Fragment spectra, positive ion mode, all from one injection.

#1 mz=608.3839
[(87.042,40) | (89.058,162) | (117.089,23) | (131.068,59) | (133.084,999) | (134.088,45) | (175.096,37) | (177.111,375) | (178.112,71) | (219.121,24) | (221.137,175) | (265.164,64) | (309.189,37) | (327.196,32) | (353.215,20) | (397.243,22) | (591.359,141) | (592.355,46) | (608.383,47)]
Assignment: Formula C26H54O14, ion [M+NH4]+. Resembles HO-PEG13-OH (OCCOCCOCCOCCOCCOCCOCCOCCOCCOCCOCCOCCOCCO) but not peak for peak; possibly an isomer. Retention 3.4 min.
Assigned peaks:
  87.042 C4H7O2+
  89.058 C4H9O2+
  117.089 C6H13O2+
  133.084 C6H13O3+
  177.111 C8H17O4+
  219.121 C10H19O5+
  221.137 C10H21O5+
  265.164 C12H25O6+
  592.355 C25H54NO14+
  608.383 C26H58NO14+ (precursor)

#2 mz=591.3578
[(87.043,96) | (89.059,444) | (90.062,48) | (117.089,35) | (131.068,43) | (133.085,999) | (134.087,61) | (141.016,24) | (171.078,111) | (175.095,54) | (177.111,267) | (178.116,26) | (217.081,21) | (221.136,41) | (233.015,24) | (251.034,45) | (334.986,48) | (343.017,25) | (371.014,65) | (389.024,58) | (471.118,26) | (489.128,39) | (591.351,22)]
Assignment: [M+H]+ of C26H54O14. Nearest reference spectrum HO-PEG13-OH, OCCOCCOCCOCCOCCOCCOCCOCCOCCOCCOCCOCCOCCO; the fit is partial, so an isomer is as likely. Retention 3.4 min.
Assigned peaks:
  87.043 C4H7O2+
  89.059 C4H9O2+
  117.089 C6H13O2+
  131.068 C6H11O3+
  133.085 C6H13O3+
  175.095 C8H15O4+
  177.111 C8H17O4+
  221.136 C10H21O5+
  591.351 C26H55O14+ (precursor)

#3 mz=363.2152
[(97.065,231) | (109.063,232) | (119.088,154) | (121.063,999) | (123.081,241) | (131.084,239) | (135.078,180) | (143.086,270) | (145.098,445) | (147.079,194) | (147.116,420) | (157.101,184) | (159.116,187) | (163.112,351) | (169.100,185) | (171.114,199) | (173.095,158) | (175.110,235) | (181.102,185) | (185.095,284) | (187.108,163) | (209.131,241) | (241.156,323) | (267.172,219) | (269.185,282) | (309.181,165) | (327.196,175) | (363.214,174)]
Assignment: Neutral formula C21H30O5 ([M+H]+); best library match Hydrocortisone, SMILES CC12CCC(=O)C=C1CCC1C2C(O)CC2(C)C1CCC2(O)C(=O)CO. A positional isomer or stereoisomer could give the same spectrum. Retention 4.1 min.
Assigned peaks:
  97.065 C6H9O+
  109.063 C7H9O+
  121.063 C8H9O+
  123.081 C8H11O+
  131.084 C10H11+
  135.078 C9H11O+
  143.086 C11H11+
  145.098 C11H13+
  147.079 C10H11O+
  147.116 C11H15+
  157.101 C12H13+
  159.116 C12H15+
  163.112 C11H15O+
  169.100 C13H13+
  171.114 C13H15+
  173.095 C12H13O+
  175.110 C12H15O+
  185.095 C13H13O+
  187.108 C13H15O+
  241.156 C17H21O+
  267.172 C19H23O+
  269.185 C19H25O+
  309.181 C21H25O2+
  363.214 C21H31O5+ (precursor)

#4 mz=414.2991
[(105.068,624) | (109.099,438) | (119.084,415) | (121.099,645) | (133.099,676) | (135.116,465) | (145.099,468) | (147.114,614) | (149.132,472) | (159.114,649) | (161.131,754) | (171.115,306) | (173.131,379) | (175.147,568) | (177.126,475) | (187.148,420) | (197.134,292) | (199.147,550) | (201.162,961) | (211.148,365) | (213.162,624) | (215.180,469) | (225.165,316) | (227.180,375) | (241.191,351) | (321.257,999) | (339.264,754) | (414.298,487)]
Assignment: Composition C26H40NO3+; not identified further. Likely class: Steroids and steroid derivatives. Retention 4.3 min.
Assigned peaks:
  105.068 C8H9+
  109.099 C8H13+
  119.084 C9H11+
  121.099 C9H13+
  133.099 C10H13+
  135.116 C10H15+
  145.099 C11H13+
  149.132 C11H17+
  159.114 C12H15+
  161.131 C12H17+
  171.115 C13H15+
  173.131 C13H17+
  175.147 C13H19+
  177.126 C12H17O+
  187.148 C14H19+
  199.147 C15H19+
  201.162 C15H21+
  211.148 C16H19+
  213.162 C16H21+
  227.180 C17H23+
  241.191 C18H25+
  321.257 C24H33+
  339.264 C24H35O+
  414.298 C26H40NO3+ (precursor)

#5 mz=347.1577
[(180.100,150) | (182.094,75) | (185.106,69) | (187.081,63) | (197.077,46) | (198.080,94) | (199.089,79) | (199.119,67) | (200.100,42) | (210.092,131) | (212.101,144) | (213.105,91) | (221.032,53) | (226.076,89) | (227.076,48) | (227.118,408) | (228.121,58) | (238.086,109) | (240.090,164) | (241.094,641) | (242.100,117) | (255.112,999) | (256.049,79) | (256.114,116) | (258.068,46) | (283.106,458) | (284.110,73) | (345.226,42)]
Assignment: Likely formula C18H22N2O5 ([M+H]+, ion C18H23N2O5+). Retention 4.5 min.
Assigned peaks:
  180.100 C10H14NO2+
  182.094 C13H12N+
  185.106 C12H13N2+
  197.077 C10H13O4+
  227.118 C14H15N2O+
  238.086 C15H12NO2+
  241.094 C14H13N2O2+
  255.112 C15H15N2O2+
  283.106 C16H15N2O3+

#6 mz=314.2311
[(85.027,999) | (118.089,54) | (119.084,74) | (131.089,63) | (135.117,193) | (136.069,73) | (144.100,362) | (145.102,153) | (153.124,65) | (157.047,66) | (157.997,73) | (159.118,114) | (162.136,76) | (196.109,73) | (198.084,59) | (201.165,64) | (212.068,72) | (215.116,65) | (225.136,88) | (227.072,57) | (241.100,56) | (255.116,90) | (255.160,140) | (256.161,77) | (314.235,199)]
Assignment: Lipid: CAR 10:1 (C17H31NO4, [M+H]+). Retention 4.5 min.
Assigned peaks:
  85.027 C4H5O2+
  119.084 C9H11+
  135.117 C10H15+
  144.100 C7H14NO2+
  153.124 C10H17O+
  157.047 C7H9O4+

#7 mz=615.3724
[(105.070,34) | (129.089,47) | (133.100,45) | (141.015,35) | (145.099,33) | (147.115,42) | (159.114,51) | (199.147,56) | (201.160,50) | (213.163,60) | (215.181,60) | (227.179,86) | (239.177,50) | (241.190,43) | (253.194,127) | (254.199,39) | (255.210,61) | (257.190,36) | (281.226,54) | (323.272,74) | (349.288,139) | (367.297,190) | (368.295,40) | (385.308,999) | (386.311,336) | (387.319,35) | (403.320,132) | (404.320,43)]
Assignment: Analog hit: Cholic acid glucuronide | CC(CCC(=O)O)C1CCC2C3C(O)CC4CC(OC5OC(C(=O)O)C(O)C(O)C5O)CCC4(C)C3CC(O)C12C | [M+H]+ | delta +30.0470 | +C2H6. So [M+H]+ of C32H54O11. The formula is firmer than the structure. Retention 4.7 min.
Assigned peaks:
  133.100 C10H13+
  141.015 C6H5O4+
  145.099 C11H13+
  147.115 C11H15+
  159.114 C12H15+
  199.147 C15H19+
  201.160 C15H21+
  213.163 C16H21+
  227.179 C17H23+
  239.177 C18H23+
  255.210 C19H27+
  257.190 C18H25O+
  349.288 C19H41O5+
  385.308 C26H41O2+
  387.319 C26H43O2+
  403.320 C26H43O3+

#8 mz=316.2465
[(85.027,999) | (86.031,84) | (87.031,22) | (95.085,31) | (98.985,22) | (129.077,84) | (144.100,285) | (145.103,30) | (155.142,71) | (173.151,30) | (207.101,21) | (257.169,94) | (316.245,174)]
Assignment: Lipid: CAR 10:0 (C17H33NO4, [M+H]+). Branching and the place of the chain on the backbone are not determined. Retention 4.9 min.
Assigned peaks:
  85.027 C4H5O2+
  144.100 C7H14NO2+
  155.142 C10H19O+
  316.245 C17H34NO4+ (precursor)

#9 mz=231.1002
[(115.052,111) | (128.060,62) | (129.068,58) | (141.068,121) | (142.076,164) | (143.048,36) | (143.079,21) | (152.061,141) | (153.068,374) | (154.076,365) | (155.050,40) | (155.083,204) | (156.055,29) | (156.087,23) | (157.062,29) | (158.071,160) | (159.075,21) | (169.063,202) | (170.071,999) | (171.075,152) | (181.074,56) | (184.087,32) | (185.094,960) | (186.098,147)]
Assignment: Likely formula C14H14O3 ([M+H]+, ion C14H15O3+). Likely class: Naphthalenes. Retention 5.0 min.
Assigned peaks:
  115.052 C9H7+
  129.068 C10H9+
  141.068 C11H9+
  153.068 C12H9+
  155.083 C12H11+
  169.063 C12H9O+
  185.094 C13H13O+

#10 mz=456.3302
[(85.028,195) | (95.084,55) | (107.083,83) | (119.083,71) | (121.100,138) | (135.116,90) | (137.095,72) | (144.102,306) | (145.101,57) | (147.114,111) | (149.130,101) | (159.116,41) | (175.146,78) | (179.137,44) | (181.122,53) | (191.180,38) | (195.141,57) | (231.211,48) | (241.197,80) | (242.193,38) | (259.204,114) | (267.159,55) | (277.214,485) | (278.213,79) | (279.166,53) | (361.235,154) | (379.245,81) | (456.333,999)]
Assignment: Level 3: CAR 18:2;O2 | C25H45NO6 | [M+H]+. Retention 5.4 min.
Assigned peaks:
  85.028 C4H5O2+
  95.084 C7H11+
  107.083 C8H11+
  119.083 C9H11+
  121.100 C9H13+
  135.116 C10H15+
  137.095 C9H13O+
  144.102 C7H14NO2+
  145.101 C11H13+
  147.114 C11H15+
  149.130 C11H17+
  159.116 C12H15+
  175.146 C13H19+
  181.122 C11H17O2+
  191.180 C14H23+
  231.211 C17H27+
  267.159 C15H23O4+
  277.214 C18H29O2+
  361.235 C22H33O4+
  379.245 C22H35O5+
  456.333 C25H46NO6+ (precursor)

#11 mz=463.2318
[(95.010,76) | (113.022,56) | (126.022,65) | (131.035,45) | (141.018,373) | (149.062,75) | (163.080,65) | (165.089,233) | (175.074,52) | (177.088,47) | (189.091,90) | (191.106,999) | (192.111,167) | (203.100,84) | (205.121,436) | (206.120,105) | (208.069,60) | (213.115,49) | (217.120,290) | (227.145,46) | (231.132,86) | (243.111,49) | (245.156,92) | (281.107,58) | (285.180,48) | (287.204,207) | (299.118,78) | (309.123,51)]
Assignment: Composition C25H35O8+; not identified further. Retention 5.4 min.
Assigned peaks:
  113.022 C5H5O3+
  141.018 C6H5O4+
  165.089 C10H13O2+
  175.074 C11H11O2+
  177.088 C11H13O2+
  189.091 C12H13O2+
  191.106 C12H15O2+
  205.121 C13H17O2+
  217.120 C14H17O2+
  285.180 C19H25O2+

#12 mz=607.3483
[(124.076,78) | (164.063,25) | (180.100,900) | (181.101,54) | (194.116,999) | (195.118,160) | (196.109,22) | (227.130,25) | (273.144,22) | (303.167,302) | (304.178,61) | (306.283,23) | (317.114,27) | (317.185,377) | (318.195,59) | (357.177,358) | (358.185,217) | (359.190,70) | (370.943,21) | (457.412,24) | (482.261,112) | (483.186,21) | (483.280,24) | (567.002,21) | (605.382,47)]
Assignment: Likely formula C34H46N4O6 ([M+H]+, ion C34H47N4O6+). Likely class: Tetrapyrroles and derivatives. Retention 5.6 min.
Assigned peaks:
  124.076 C7H10NO+
  180.100 C10H14NO2+
  194.116 C11H16NO2+
  304.178 C20H22N3+
  318.195 C21H24N3+

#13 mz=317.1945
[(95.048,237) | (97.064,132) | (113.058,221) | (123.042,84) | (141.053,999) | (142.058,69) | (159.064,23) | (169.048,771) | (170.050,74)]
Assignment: Likely formula C16H28O6 ([M+H]+, ion C16H29O6+). Retention 5.8 min.
Assigned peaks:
  95.048 C6H7O+
  97.064 C6H9O+
  113.058 C6H9O2+
  123.042 C7H7O2+
  141.053 C7H9O3+
  169.048 C8H9O4+

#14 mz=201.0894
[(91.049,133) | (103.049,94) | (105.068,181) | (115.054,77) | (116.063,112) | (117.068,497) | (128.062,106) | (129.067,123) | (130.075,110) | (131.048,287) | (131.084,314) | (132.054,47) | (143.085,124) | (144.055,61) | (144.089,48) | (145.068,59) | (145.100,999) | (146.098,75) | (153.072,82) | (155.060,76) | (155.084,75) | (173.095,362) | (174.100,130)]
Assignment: Composition C13H13O2+; not identified further. Retention 6.0 min.
Candidates, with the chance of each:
  2-(1-oxo-3,4-dihydro-2H-naphthalen-2-yl)propanoic acid, CC(C(=O)O)C1CCc2ccccc2C1=O as [M+H-H2O]+ 0.05
  2-(2-methyl-1-oxo-3,4-dihydronaphthalen-2-yl)acetic acid, CC1(CC(=O)O)CCc2ccccc2C1=O as [M+H-H2O]+ 0.04
  6,7,8,9-tetrahydrodibenzofuran-2-carbaldehyde, O=Cc1ccc2oc3c(c2c1)CCCC3 as [M+H]+ 0.04
  none of these 0.87
Assigned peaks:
  105.068 C8H9+
  115.054 C9H7+
  117.068 C9H9+
  129.067 C10H9+
  131.048 C9H7O+
  131.084 C10H11+
  143.085 C11H11+
  145.100 C11H13+
  155.084 C12H11+
  173.095 C12H13O+

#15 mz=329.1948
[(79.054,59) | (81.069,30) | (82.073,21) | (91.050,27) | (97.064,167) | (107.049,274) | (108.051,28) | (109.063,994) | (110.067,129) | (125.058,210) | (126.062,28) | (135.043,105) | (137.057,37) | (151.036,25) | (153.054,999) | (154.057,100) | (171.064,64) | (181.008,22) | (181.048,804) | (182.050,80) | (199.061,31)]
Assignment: Likely formula C17H28O6 ([M+H]+, ion C17H29O6+). Likely class: Carboxylic acids and derivatives. Retention 6.0 min.
Candidates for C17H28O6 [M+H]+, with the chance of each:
  3,5-bis(butoxycarbonyl)cyclohexane-1-carboxylic acid, CCCCOC(=O)C1CC(C(=O)O)CC(C(=O)OCCCC)C1 0.08
  CC(C)COC(=O)C1CCCC(C(=O)O)C1C(=O)OCC(C)C 0.06
  2,3-bis(butoxycarbonyl)cyclohexane-1-carboxylic acid, CCCCOC(=O)C1CCCC(C(=O)O)C1C(=O)OCCCC 0.06
  2,6-bis(butoxycarbonyl)cyclohexane-1-carboxylic acid, CCCCOC(=O)C1CCCC(C(=O)OCCCC)C1C(=O)O 0.05
  3,4-bis(butoxycarbonyl)cyclohexane-1-carboxylic acid, CCCCOC(=O)C1CCC(C(=O)O)CC1C(=O)OCCCC 0.05
  none of these 0.70
Assigned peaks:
  79.054 C6H7+
  97.064 C6H9O+
  107.049 C7H7O+
  109.063 C7H9O+
  125.058 C7H9O2+
  135.043 C8H7O2+
  153.054 C8H9O3+
  171.064 C8H11O4+
  181.048 C9H9O4+

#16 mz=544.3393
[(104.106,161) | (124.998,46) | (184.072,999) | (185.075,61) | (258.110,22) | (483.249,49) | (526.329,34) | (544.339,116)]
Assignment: [M+H]+ of LPC 20:4, C28H50NO7P (rule-based lipid annotation). Double-bond position and branching are not determined. Retention 6.3 min.
Assigned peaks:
  104.106 C5H14NO+
  124.998 C2H6O4P+
  544.339 C28H51NO7P+ (precursor)

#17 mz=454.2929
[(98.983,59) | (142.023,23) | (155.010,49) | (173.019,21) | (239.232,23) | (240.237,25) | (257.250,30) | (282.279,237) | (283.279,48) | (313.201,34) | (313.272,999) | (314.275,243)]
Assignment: lysophosphatidylethanolamine; LPE 16:0; C21H44NO7P; [M+H]+. Retention 6.4 min.
Assigned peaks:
  98.983 H4O4P+
  282.279 C18H36NO+
  313.272 C19H37O3+

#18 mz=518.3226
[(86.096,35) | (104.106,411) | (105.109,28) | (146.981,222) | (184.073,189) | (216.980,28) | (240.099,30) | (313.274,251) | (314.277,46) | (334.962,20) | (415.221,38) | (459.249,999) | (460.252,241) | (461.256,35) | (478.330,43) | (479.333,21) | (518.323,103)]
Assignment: C24H50NO7P, [M+Na]+: LPC 16:0 or an isomer (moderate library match). Branching and the place of the chain on the backbone are not determined. Compound class: lysophosphatidylcholine. Retention 6.5 min.
Assigned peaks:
  86.096 C5H12N+
  104.106 C5H14NO+
  459.249 C21H41NaO7P+
  518.323 C24H50NNaO7P+ (precursor)

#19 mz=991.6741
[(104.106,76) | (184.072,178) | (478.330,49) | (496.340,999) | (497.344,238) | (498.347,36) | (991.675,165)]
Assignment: Composition C48H101N2O14P2+; not identified further. Likely class: Glycerophospholipids. Retention 6.6 min.
Assigned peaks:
  104.106 C5H14NO+

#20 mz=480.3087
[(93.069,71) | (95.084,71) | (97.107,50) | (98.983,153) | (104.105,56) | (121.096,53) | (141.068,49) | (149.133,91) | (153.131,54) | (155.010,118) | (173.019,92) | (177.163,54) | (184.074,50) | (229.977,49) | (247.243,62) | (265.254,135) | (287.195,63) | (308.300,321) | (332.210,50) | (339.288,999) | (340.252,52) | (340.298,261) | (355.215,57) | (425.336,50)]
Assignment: Fragments are those of a lysophosphatidylethanolamine. Mass fits LPE 18:1, C23H46NO7P, as [M+H]+. The chain is known only by its carbons and double bonds. Retention 6.6 min.
Assigned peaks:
  93.069 C7H9+
  95.084 C7H11+
  98.983 H4O4P+
  149.133 C11H17+
  173.019 C3H10O6P+
  177.163 C13H21+
  247.243 C18H31+
  339.288 C21H39O3+

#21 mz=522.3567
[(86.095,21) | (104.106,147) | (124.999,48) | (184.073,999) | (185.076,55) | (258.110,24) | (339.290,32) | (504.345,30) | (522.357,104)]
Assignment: Lipid: LPC 18:1 (C26H52NO7P, [M+H]+). Double-bond position and branching are not determined. Retention 6.7 min.
Assigned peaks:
  104.106 C5H14NO+
  124.999 C2H6O4P+

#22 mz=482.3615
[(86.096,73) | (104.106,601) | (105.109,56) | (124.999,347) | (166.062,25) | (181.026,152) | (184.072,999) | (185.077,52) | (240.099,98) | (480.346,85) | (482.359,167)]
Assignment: Level 3: C24H52NO6P | [M+H]+ | LPC O-16:0 or isomer. Branching and the place of the chain on the backbone are not determined. Class: ether lysophosphatidylcholine. Retention 6.8 min.
Assigned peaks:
  86.096 C5H12N+
  104.106 C5H14NO+
  124.999 C2H6O4P+
  482.359 C24H53NO6P+ (precursor)

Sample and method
Species: Homo sapiens
Acquired on: maXis
Study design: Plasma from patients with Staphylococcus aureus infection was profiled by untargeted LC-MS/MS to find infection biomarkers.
Material: plasma
Dataset: S aureus infection biomarkers
Repository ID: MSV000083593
